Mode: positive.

{"spectrum_id": "S1", "precursor_charge": "1+", "prec_mz": 163.1228, "mzs": [120.0556, 120.0811, 122.0843, 133.0762, 135.0920, 136.0959, 147.0923, 148.0995, 161.1075, 163.1233], "intensities": [5, 2, 2, 1, 15, 2, 3, 3, 2, 100], "assignment": ["", "C8H10N+", "C7H10N2+•", "C8H9N2+", "C8H11N2+", "", "C9H11N2+", "C9H12N2+•", "", "precursor"]}
ID: C10H15N2+; most likely C10H14N2 as [M+H]+. No structure assigned. Estimated probability 0.90. tR 373 s.

{"spectrum_id": "S2", "precursor_charge": "1+", "prec_mz": 261.1226, "mzs": [70.0652, 98.0602, 107.0493, 113.0713, 136.0760, 154.0740, 155.0818, 188.1073, 233.1288, 261.1242], "intensities": [100, 17, 100, 14, 99, 22, 30, 15, 16, 25], "assignment": ["C4H8N+ pyrrolinium (proline/pyrrolidine immonium)", "C5H8NO+", "C7H7O+ hydroxybenzyl", "C5H9N2O+", "C8H10NO+ tyrosine immonium", "C7H10N2O2+•", "C7H11N2O2+", "C12H14NO+", "C13H17N2O2+", "precursor"]}
ID: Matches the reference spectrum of cyclo(tyrosyl-prolyl). Formula C14H16N2O3, ion [M+H]+, structure O=C1C(Cc2ccc(O)cc2)N=C(O)C2CCCN12. Belongs to Organic acids and derivatives / Carboxylic acids and derivatives. tR 362 s.

{"spectrum_id": "S3", "precursor_charge": "1+", "prec_mz": 102.0911, "mzs": [57.0703, 60.9866, 67.0545, 72.0444, 72.0811, 73.0523, 84.0808, 85.0650, 100.0757, 102.0917], "intensities": [10, 6, 17, 61, 6, 100, 25, 15, 29, 49], "assignment": ["C4H9+", "", "C5H7+", "C3H6NO+", "C4H10N+", "", "C5H10N+", "C5H9O+", "", "precursor"]}
ID: Ion formula C5H12NO+; adduct and structure open. Estimated probability 1.00. tR 350 s.

{"spectrum_id": "S4", "precursor_charge": "1+", "prec_mz": 200.0918, "mzs": [69.0335, 86.0602, 86.0963, 96.0810, 98.0599, 100.0758, 112.0757, 121.0649, 124.0758, 142.0864], "intensities": [18, 13, 11, 68, 16, 39, 31, 11, 81, 100], "assignment": ["C4H5O+", "C4H8NO+", "C5H12N+", "C6H10N+", "C5H8NO+", "C5H10NO+", "C6H10NO+", "C8H9O+", "C7H10NO+", "C7H12NO2+"]}
ID: Ion formula C9H14NO4+; adduct and structure open. Estimated probability 0.94. tR 351 s.

{"spectrum_id": "S5", "precursor_charge": "1+", "prec_mz": 200.0916, "mzs": [70.0652, 86.0967, 96.0810, 100.0759, 112.0760, 122.0602, 124.0757, 142.0865, 152.1073, 180.1024], "intensities": [14, 100, 43, 24, 19, 26, 48, 59, 33, 14], "assignment": ["C4H8N+", "C5H12N+", "C6H10N+", "C5H10NO+", "C6H10NO+", "C7H8NO+", "C7H10NO+", "C7H12NO2+", "", ""]}
ID: Ion formula C9H14NO4+; adduct and structure open. Estimated probability 0.94. tR 345 s.

{"spectrum_id": "S6", "precursor_charge": "1+", "prec_mz": 163.1226, "mzs": [106.0651, 120.0561, 120.0811, 122.0842, 134.0601, 135.0920, 147.0922, 148.0994, 161.1073, 163.1233], "intensities": [2, 6, 2, 2, 1, 14, 3, 3, 2, 100], "assignment": ["C7H8N+", "", "C8H10N+", "C7H10N2+•", "", "C8H11N2+", "C9H11N2+", "C9H12N2+•", "", "precursor"]}
ID: C10H15N2+; most likely C10H14N2 as [M+H]+. No structure assigned. Estimated probability 0.91. tR 371 s.

{"spectrum_id": "S7", "precursor_charge": "1+", "prec_mz": 218.1288, "mzs": [114.0918, 149.0842, 150.0917, 190.1346, 192.1024, 200.1187, 201.1217, 202.0983, 203.1058, 218.1293], "intensities": [3, 6, 6, 18, 16, 29, 4, 4, 24, 100], "assignment": ["C6H12NO+", "C9H11NO+•", "C9H12NO+", "C11H16N3+", "", "C12H14N3+", "", "C11H12N3O+", "C11H13N3O+•", "precursor"]}
ID: C12H16N3O+; most likely C12H15N3O as [M+H]+. No structure assigned. Estimated probability 0.85. tR 356 s.

{"spectrum_id": "S8", "precursor_charge": "1+", "prec_mz": 245.1860, "mzs": [69.0696, 70.0652, 72.0808, 86.0965, 87.1003, 118.0863, 186.1156, 199.1446, 229.1336], "intensities": [8, 11, 43, 100, 5, 8, 10, 15, 10], "assignment": ["C5H9+", "C4H8N+", "C4H10N+", "C5H12N+", "", "C5H12NO2+", "", "C10H19N2O2+", ""]}
ID: C12H25N2O3+; most likely C12H24N2O3 as [M+H]+. No structure assigned. Likely class: Carboxylic acids and derivatives. Estimated probability 0.97. tR 373 s.

{"spectrum_id": "S9", "precursor_charge": "1+", "prec_mz": 269.1495, "mzs": [69.0448, 109.0762, 151.0870, 169.0975, 197.1292, 209.1290, 251.1395, 252.1425, 267.1709, 269.1501], "intensities": [4, 9, 21, 10, 4, 19, 98, 16, 18, 100], "assignment": ["C3H5N2+", "C6H9N2+", "C8H11N2O+", "C8H13N2O2+", "C10H17N2O2+", "C11H17N2O2+", "C13H19N2O3+", "", "", "precursor"]}
ID: C13H21N2O4+; most likely C13H20N2O4 as [M+H]+. No structure assigned. Estimated probability 0.80. tR 376 s.

{"spectrum_id": "S10", "precursor_charge": "1+", "prec_mz": 114.0910, "mzs": [67.0542, 69.0335, 69.0700, 70.0651, 72.0810, 79.0544, 86.0602, 96.0810, 97.0650, 114.0915], "intensities": [5, 5, 26, 9, 5, 36, 20, 22, 7, 100], "assignment": ["C5H7+", "C4H5O+", "C5H9+", "C4H8N+", "C4H10N+", "C6H7+", "C4H8NO+", "C6H10N+", "C6H9O+", "precursor"]}
ID: Ion formula C6H12NO+; adduct and structure open. Estimated probability 1.00. tR 376 s.

{"spectrum_id": "S11", "precursor_charge": "1+", "prec_mz": 205.0972, "mzs": [118.0653, 130.0655, 132.0809, 143.0728, 144.0811, 146.0603, 147.0635, 159.0919, 170.0602, 188.0710], "intensities": [44, 5, 14, 6, 24, 100, 10, 10, 10, 28], "assignment": ["C8H8N+", "C9H8N+ indolylmethyl (quinolinium)", "C9H10N+", "", "C10H10N+", "C9H8NO+", "", "C10H11N2+ tryptophan immonium", "C11H8NO+", "C11H10NO2+"]}
ID: C11H12N2O2, seen as [M+H]+. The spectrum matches Tryptophan, C(N)(Cc1c[nH]c2ccccc12)C(=O)O (MSI level 2). Compound class: Organoheterocyclic compounds > Indoles and derivatives. tR 335 s.

{"spectrum_id": "S12", "precursor_charge": "1+", "prec_mz": 200.0917, "mzs": [70.0652, 86.0966, 96.0811, 100.0760, 112.0761, 114.0915, 122.0602, 124.0759, 142.0865, 152.1073], "intensities": [13, 100, 40, 18, 13, 17, 17, 32, 43, 29], "assignment": ["C4H8N+", "C5H12N+", "C6H10N+", "C5H10NO+", "C6H10NO+", "C6H12NO+", "C7H8NO+", "C7H10NO+", "C7H12NO2+", ""]}
ID: Ion formula C9H14NO4+; adduct and structure open. Estimated probability 0.94. tR 344 s.

{"spectrum_id": "S13", "precursor_charge": "1+", "prec_mz": 171.1127, "mzs": [69.0699, 72.0443, 72.0808, 86.0966, 97.0648, 98.0965, 99.0555, 113.1074, 114.0914, 126.0915], "intensities": [35, 50, 43, 100, 25, 36, 35, 18, 50, 20], "assignment": ["C5H9+", "C3H6NO+", "C4H10N+", "C5H12N+", "C6H9O+", "C6H12N+", "C4H7N2O+", "C6H13N2+", "C6H12NO+", "C7H12NO+"]}
ID: C8H15N2O2+; most likely C8H14N2O2 as [M+H]+. No structure assigned. Likely class: Carboxylic acids and derivatives. Estimated probability 0.94. tR 356 s.

{"spectrum_id": "S14", "precursor_charge": "1+", "prec_mz": 200.0918, "mzs": [86.0966, 96.0807, 98.0603, 100.0759, 112.0759, 122.0601, 124.0759, 126.0913, 142.0865, 152.1072], "intensities": [100, 78, 24, 41, 27, 23, 78, 17, 92, 36], "assignment": ["C5H12N+", "C6H10N+", "C5H8NO+", "C5H10NO+", "C6H10NO+", "C7H8NO+", "C7H10NO+", "C7H12NO+", "C7H12NO2+", ""]}
ID: Ion formula C9H14NO4+; adduct and structure open. Estimated probability 0.94. tR 346 s.

{"spectrum_id": "S15", "precursor_charge": "1+", "prec_mz": 114.0910, "mzs": [67.0542, 69.0335, 69.0699, 70.0651, 79.0543, 86.0602, 96.0810, 97.0649, 105.0449, 114.0915], "intensities": [4, 4, 24, 5, 34, 19, 21, 7, 4, 100], "assignment": ["C5H7+", "C4H5O+", "C5H9+", "C4H8N+", "C6H7+", "C4H8NO+", "C6H10N+", "C6H9O+", "", "precursor"]}
ID: Ion formula C6H12NO+; adduct and structure open. Estimated probability 1.00. tR 377 s.

{"spectrum_id": "S16", "precursor_charge": "1+", "prec_mz": 218.1288, "mzs": [114.0918, 149.0836, 150.0916, 190.1344, 192.1024, 200.1187, 201.1025, 201.1216, 203.1058, 218.1293], "intensities": [6, 5, 5, 18, 16, 27, 4, 4, 24, 100], "assignment": ["C6H12NO+", "C9H11NO+•", "C9H12NO+", "C11H16N3+", "", "C12H14N3+", "C12H13N2O+", "", "C11H13N3O+•", "precursor"]}
ID: C12H16N3O+; most likely C12H15N3O as [M+H]+. No structure assigned. Estimated probability 0.85. tR 358 s.

{"spectrum_id": "S17", "precursor_charge": "1+", "prec_mz": 261.1227, "mzs": [70.0652, 98.0601, 107.0494, 136.0760, 154.0739, 155.0818, 188.1074, 197.1288, 233.1289, 261.1244], "intensities": [90, 20, 84, 100, 19, 25, 14, 31, 12, 24], "assignment": ["C4H8N+", "C5H8NO+", "C7H7O+", "C8H10NO+", "C7H10N2O2+•", "C7H11N2O2+", "C12H14NO+", "", "C13H17N2O2+", "precursor"]}
ID: Level 3: C14H16N2O3 | [M+H]+ | cyclo(tyrosyl-prolyl) or isomer | C1(O)=NC(Cc2ccc(O)cc2)C(=O)N2CCCC12. Belongs to Organic acids and derivatives > Carboxylic acids and derivatives. tR 359 s.

{"spectrum_id": "S18", "precursor_charge": "1+", "prec_mz": 225.1236, "mzs": [70.0652, 84.0446, 86.0966, 120.0808, 123.0920, 126.0552, 141.1023, 184.0999, 208.0978, 223.1445], "intensities": [100, 53, 64, 23, 23, 28, 22, 21, 18, 47], "assignment": ["C4H8N+", "C4H6NO+", "C5H12N+", "C8H10N+", "C7H11N2+", "C6H8NO2+", "C7H13N2O+", "", "C11H14NO3+", ""]}
ID: C11H17N2O3+; most likely C11H16N2O3 as [M+H]+. No structure assigned. Estimated probability 0.85. tR 342 s.

{"spectrum_id": "S19", "precursor_charge": "1+", "prec_mz": 149.1072, "mzs": [80.0495, 107.0605, 108.0683, 110.0603, 121.0764, 122.0838, 123.0919, 133.0763, 135.0921, 149.1078], "intensities": [3, 3, 3, 2, 17, 5, 15, 2, 12, 100], "assignment": ["C5H6N+", "C6H7N2+", "C6H8N2+•", "", "C7H9N2+", "C7H10N2+•", "C7H11N2+", "C8H9N2+", "C8H11N2+", "precursor"]}
ID: Ion formula C9H13N2+; adduct and structure open. Estimated probability 0.99. tR 342 s.

{"spectrum_id": "S20", "precursor_charge": "1+", "prec_mz": 261.1229, "mzs": [70.0651, 98.0602, 107.0493, 113.0712, 136.0760, 154.0741, 155.0818, 188.1076, 233.1292, 261.1241], "intensities": [100, 14, 100, 14, 98, 19, 30, 16, 14, 26], "assignment": ["C4H8N+ pyrrolinium (proline/pyrrolidine immonium)", "C5H8NO+", "C7H7O+ hydroxybenzyl", "C5H9N2O+", "C8H10NO+ tyrosine immonium", "C7H10N2O2+•", "C7H11N2O2+", "C12H14NO+", "C13H17N2O2+", "precursor"]}
ID: [M+H]+ of cyclo(tyrosyl-prolyl) (C14H16N2O3); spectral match. O=C1C(Cc2ccc(O)cc2)N=C(O)C2CCCN12. (Carboxylic acids and derivatives). tR 363 s.

{"spectrum_id": "S21", "precursor_charge": "1+", "prec_mz": 205.0972, "mzs": [118.0653, 132.0810, 142.0653, 143.0732, 144.0810, 146.0603, 147.0636, 159.0921, 170.0605, 188.0710], "intensities": [40, 13, 6, 6, 25, 100, 10, 10, 9, 24], "assignment": ["C8H8N+", "C9H10N+", "C10H8N+", "", "C10H10N+", "C9H8NO+", "", "C10H11N2+ tryptophan immonium", "C11H8NO+", "C11H10NO2+"]}
ID: Neutral formula C11H12N2O2 ([M+H]+); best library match Tryptophan, SMILES NC(Cc1c[nH]c2ccccc12)C(=O)O. Belongs to Organoheterocyclic compounds / Indoles and derivatives. tR 339 s.

{"spectrum_id": "S22", "precursor_charge": "1+", "prec_mz": 102.0910, "mzs": [57.0697, 60.0445, 72.0440, 73.0521, 82.0649, 83.0490, 84.0796, 85.0643, 100.0759, 102.0915], "intensities": [10, 41, 11, 14, 6, 4, 4, 10, 23, 100], "assignment": ["C4H9+", "C2H6NO+", "C3H6NO+", "", "", "", "", "C5H9O+", "", "precursor"]}
ID: Ion formula C5H12NO+; adduct and structure open. Estimated probability 1.00. tR 366 s.

{"spectrum_id": "S23", "precursor_charge": "1+", "prec_mz": 205.0971, "mzs": [118.0653, 132.0810, 142.0655, 143.0731, 144.0811, 146.0603, 147.0637, 159.0919, 170.0602, 188.0710], "intensities": [42, 13, 6, 6, 28, 100, 11, 11, 9, 22], "assignment": ["C8H8N+", "C9H10N+", "C10H8N+", "", "C10H10N+", "C9H8NO+", "", "C10H11N2+ tryptophan immonium", "C11H8NO+", "C11H10NO2+"]}
ID: Level 2: Tryptophan | C11H12N2O2 | [M+H]+ | C(=O)(O)C(N)Cc1c[nH]c2ccccc12. Belongs to Organoheterocyclic compounds > Indoles and derivatives. tR 340 s.

{"spectrum_id": "S24", "precursor_charge": "1+", "prec_mz": 261.1227, "mzs": [70.0652, 98.0602, 107.0493, 136.0760, 154.0742, 155.0819, 188.1077, 197.1291, 233.1289, 261.1240], "intensities": [95, 19, 90, 100, 21, 26, 14, 18, 13, 25], "assignment": ["C4H8N+ pyrrolinium (proline/pyrrolidine immonium)", "C5H8NO+", "C7H7O+ hydroxybenzyl", "C8H10NO+ tyrosine immonium", "C7H10N2O2+•", "C7H11N2O2+", "C12H14NO+", "", "C13H17N2O2+", "precursor"]}
ID: Level 2: cyclo(tyrosyl-prolyl) | C14H16N2O3 | [M+H]+ | O=C1C(Cc2ccc(O)cc2)N=C(O)C2CCCN12. (Organic acids and derivatives / Carboxylic acids and derivatives). tR 360 s.

{"spectrum_id": "S25", "precursor_charge": "1+", "prec_mz": 205.0971, "mzs": [118.0654, 132.0812, 142.0656, 143.0733, 144.0812, 146.0605, 147.0637, 159.0922, 170.0607, 188.0711], "intensities": [44, 14, 5, 6, 27, 100, 12, 10, 9, 24], "assignment": ["C8H8N+", "C9H10N+", "C10H8N+", "", "C10H10N+", "C9H8NO+", "", "C10H11N2+ tryptophan immonium", "C11H8NO+", "C11H10NO2+"]}
ID: Putatively Tryptophan (C11H12N2O2, [M+H]+): NC(Cc1c[nH]c2ccccc12)C(=O)O. Class: Organoheterocyclic compounds > Indoles and derivatives. tR 337 s.

{"spectrum_id": "S26", "precursor_charge": "1+", "prec_mz": 228.1592, "mzs": [70.0652, 72.0808, 86.0965, 100.0759, 110.0965, 137.1077, 170.1180, 191.1184, 196.1334, 228.1599], "intensities": [48, 27, 26, 29, 100, 30, 26, 34, 26, 50], "assignment": ["C4H8N+", "C4H10N+", "C5H12N+", "C5H10NO+", "C7H12N+", "", "C9H16NO2+", "", "C11H18NO2+", "precursor"]}
ID: Ion formula C12H22NO3+; adduct and structure open. Estimated probability 0.93. tR 362 s.

{"spectrum_id": "S27", "precursor_charge": "1+", "prec_mz": 163.1228, "mzs": [120.0555, 120.0806, 122.0844, 123.0921, 134.0606, 135.0923, 147.0921, 148.0997, 161.1075, 163.1233], "intensities": [7, 3, 3, 2, 2, 16, 5, 3, 2, 100], "assignment": ["", "C8H10N+", "C7H10N2+•", "C7H11N2+", "", "C8H11N2+", "C9H11N2+", "C9H12N2+•", "", "precursor"]}
ID: C10H15N2+; most likely C10H14N2 as [M+H]+. No structure assigned. Estimated probability 0.91. tR 370 s.

{"spectrum_id": "S28", "precursor_charge": "1+", "prec_mz": 200.0917, "mzs": [69.0335, 70.0650, 86.0968, 96.0809, 98.0601, 100.0757, 112.0756, 121.0654, 124.0760, 142.0865], "intensities": [18, 17, 26, 80, 23, 43, 26, 19, 89, 100], "assignment": ["C4H5O+", "C4H8N+", "C5H12N+", "C6H10N+", "C5H8NO+", "C5H10NO+", "C6H10NO+", "C8H9O+", "C7H10NO+", "C7H12NO2+"]}
ID: Ion formula C9H14NO4+; adduct and structure open. Estimated probability 0.94. tR 350 s.

{"spectrum_id": "S29", "precursor_charge": "1+", "prec_mz": 171.1127, "mzs": [69.0699, 72.0442, 72.0808, 86.0967, 97.0651, 98.0965, 99.0552, 113.1076, 114.0914, 126.0914], "intensities": [44, 50, 47, 100, 25, 39, 33, 32, 50, 24], "assignment": ["C5H9+", "C3H6NO+", "C4H10N+", "C5H12N+", "C6H9O+", "C6H12N+", "C4H7N2O+", "C6H13N2+", "C6H12NO+", "C7H12NO+"]}
ID: C8H15N2O2+; most likely C8H14N2O2 as [M+H]+. No structure assigned. Likely class: Carboxylic acids and derivatives. Estimated probability 0.95. tR 355 s.

{"spectrum_id": "S30", "precursor_charge": "1+", "prec_mz": 114.0910, "mzs": [67.0541, 68.0495, 69.0699, 70.0651, 72.0808, 79.0544, 86.0601, 96.0809, 97.0648, 114.0914], "intensities": [5, 5, 25, 27, 6, 35, 19, 19, 5, 100], "assignment": ["C5H7+", "C4H6N+", "C5H9+", "C4H8N+", "C4H10N+", "C6H7+", "C4H8NO+", "C6H10N+", "C6H9O+", "precursor"]}
ID: Ion formula C6H12NO+; adduct and structure open. Estimated probability 1.00. tR 374 s.

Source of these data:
Instrument: maXis
Preparation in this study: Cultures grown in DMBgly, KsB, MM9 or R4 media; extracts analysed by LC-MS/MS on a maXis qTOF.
Medium: R4
Run type: medium control
Project: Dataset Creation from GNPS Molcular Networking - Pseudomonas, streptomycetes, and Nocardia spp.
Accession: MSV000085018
